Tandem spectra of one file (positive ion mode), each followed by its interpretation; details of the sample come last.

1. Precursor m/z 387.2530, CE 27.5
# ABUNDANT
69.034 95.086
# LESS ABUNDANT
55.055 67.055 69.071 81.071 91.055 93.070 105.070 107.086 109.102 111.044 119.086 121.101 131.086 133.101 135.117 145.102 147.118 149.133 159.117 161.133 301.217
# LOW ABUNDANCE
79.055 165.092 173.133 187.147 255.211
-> Ion formula C24H35O4+; adduct and structure open. Class: Prenol lipids.

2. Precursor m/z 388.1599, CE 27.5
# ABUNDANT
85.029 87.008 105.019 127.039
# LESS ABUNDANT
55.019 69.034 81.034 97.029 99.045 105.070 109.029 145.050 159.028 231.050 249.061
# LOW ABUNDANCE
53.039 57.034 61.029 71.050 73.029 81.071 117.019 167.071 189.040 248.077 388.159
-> C17H26NO9+; most likely C17H22O9 as [M+NH4]+. No structure assigned.
Candidates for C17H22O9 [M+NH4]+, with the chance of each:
0.15 O=C(O)CC(=O)OCC1OC(OCCc2ccccc2)C(O)C(O)C1O (in silico)
0.85 not listed

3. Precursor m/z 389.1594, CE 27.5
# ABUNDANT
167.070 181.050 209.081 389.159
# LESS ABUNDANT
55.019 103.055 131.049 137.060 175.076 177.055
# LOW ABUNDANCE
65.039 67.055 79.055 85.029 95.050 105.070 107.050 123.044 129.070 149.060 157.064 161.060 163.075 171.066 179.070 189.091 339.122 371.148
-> Main product ions: 181.050 C9H9O4+, 167.070 C9H11O3+. Ion formula C21H25O7+; adduct and structure open. Class: Furanoid lignans.

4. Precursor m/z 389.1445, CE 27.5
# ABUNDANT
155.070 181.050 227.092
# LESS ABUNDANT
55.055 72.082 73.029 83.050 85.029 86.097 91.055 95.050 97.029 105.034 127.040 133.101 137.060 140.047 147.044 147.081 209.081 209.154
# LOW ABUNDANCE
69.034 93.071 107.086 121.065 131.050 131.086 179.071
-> Main product ions: 227.092 C11H15O5+, 181.050 C9H9O4+, 155.070 C8H11O3+, 147.044 C9H7O2+, 85.029 C4H5O2+, 73.029 C3H5O2+. Ion C17H25O10+; neutral C17H24O10, RDBE 6; structure open.

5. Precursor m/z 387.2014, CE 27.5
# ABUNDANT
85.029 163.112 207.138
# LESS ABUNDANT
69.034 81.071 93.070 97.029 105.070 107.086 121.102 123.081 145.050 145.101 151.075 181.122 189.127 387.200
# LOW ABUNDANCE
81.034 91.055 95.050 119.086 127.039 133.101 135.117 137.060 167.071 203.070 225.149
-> Ion formula C19H31O8+; adduct and structure open.

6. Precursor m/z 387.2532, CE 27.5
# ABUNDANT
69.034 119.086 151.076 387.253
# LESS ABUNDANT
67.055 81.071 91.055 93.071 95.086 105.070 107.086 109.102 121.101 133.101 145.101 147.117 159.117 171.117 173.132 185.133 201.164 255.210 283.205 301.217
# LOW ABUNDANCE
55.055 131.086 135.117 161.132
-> Ion formula C24H35O4+; adduct and structure open.

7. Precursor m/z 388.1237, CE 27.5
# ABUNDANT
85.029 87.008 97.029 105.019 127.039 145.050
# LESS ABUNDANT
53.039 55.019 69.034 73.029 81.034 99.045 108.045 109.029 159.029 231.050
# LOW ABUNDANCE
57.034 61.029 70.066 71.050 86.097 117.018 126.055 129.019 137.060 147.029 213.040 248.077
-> Ion formula C16H22NO10+; adduct and structure open.

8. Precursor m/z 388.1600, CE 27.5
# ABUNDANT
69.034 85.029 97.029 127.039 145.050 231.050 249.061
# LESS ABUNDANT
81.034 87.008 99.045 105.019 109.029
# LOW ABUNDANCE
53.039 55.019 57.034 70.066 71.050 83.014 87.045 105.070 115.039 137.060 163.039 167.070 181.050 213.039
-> C17H26NO9+; most likely C17H22O9 as [M+NH4]+. No structure assigned. Class: Organooxygen compounds.
Candidates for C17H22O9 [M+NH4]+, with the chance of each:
0.19 O=C(O)CC(=O)OCC1OC(OCCc2ccccc2)C(O)C(O)C1O (in silico)
0.81 not listed

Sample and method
Source given for the study: Solidago canadensis
MS platform: Q Exactive
Title: Reference metabolome of Solidago canadensis, several tissues, redundant spectra removed
